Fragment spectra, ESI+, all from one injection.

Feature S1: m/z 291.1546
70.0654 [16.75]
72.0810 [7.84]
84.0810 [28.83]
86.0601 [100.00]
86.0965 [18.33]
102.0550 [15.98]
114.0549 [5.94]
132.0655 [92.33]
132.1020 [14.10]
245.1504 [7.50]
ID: C12H23N2O6+; most likely C12H22N2O6 as [M+H]+. No structure assigned. Class: Carboxylic acids and derivatives. Elutes at 0.7 min.
Chance of each structure for C12H22N2O6 [M+H]+: CCC(C)C(NC(=O)CNC(C(=O)O)C(C)O)C(=O)O (in silico): 0.07 | CC(C)CC(NC(=O)CNC(C(=O)O)C(C)O)C(=O)O (in silico): 0.06 | none of these: 0.87
Peak assignments: 245.1504: C11H21N2O4+ | 132.1020: C6H14NO2+ | 132.0655: C5H10NO3+ | 114.0549: C5H8NO2+ | 102.0550: C4H8NO2+ | 86.0965: C5H12N+ | 86.0601: C4H8NO+ | 84.0810: C5H10N+ | 72.0810: C4H10N+ | 70.0654: C4H8N+

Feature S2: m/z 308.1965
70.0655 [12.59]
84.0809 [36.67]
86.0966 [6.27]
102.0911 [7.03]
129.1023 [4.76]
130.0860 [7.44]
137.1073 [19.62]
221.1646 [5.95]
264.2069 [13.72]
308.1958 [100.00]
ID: Tentative composition C16H26N3O3+. Elutes at 0.7 min.
Peak assignments: 308.1958: precursor | 264.2069: C15H26N3O+ | 221.1646: C13H21N2O+ | 137.1073: C8H13N2+ | 130.0860: C6H12NO2+ | 129.1023: C6H13N2O+ | 102.0911: C5H12NO+ | 86.0966: C5H12N+ | 84.0809: C5H10N+ | 70.0655: C4H8N+

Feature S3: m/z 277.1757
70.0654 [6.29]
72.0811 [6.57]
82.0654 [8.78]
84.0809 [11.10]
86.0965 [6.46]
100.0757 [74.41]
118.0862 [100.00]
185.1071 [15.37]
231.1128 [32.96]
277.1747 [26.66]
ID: C12H25N2O5+; most likely C12H24N2O5 as [M+H]+. No structure assigned. Class: Carboxylic acids and derivatives. Elutes at 0.7 min.
Chance of each structure for C12H24N2O5 [M+H]+: CC(C)CC(NC(=O)CN(CCO)CCO)C(=O)O (in silico): 0.07 | CCC(C)C(NC(=O)CN(CCO)CCO)C(=O)O (in silico): 0.03 | none of these: 0.90
Peak assignments: 277.1747: precursor | 118.0862: C5H12NO2+ | 100.0757: C5H10NO+ | 86.0965: C5H12N+ | 84.0809: C5H10N+ | 82.0654: C5H8N+ | 72.0811: C4H10N+ | 70.0654: C4H8N+

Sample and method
Source: Mus musculus
MS platform: Q Exactive
Study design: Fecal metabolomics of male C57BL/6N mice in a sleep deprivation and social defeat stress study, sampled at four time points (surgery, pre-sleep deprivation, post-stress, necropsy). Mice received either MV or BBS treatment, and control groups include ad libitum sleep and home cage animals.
Strain: C57BL/6N
Extract: methanol-water (1:1)
Latitude and longitude as deposited: 42.06 N, 87.67 W
Sleep: ad libitum
Material: stool
Treatment: MV
Time: post stress
Method: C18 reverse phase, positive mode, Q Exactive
Project: ONR Primary - Stool
MassIVE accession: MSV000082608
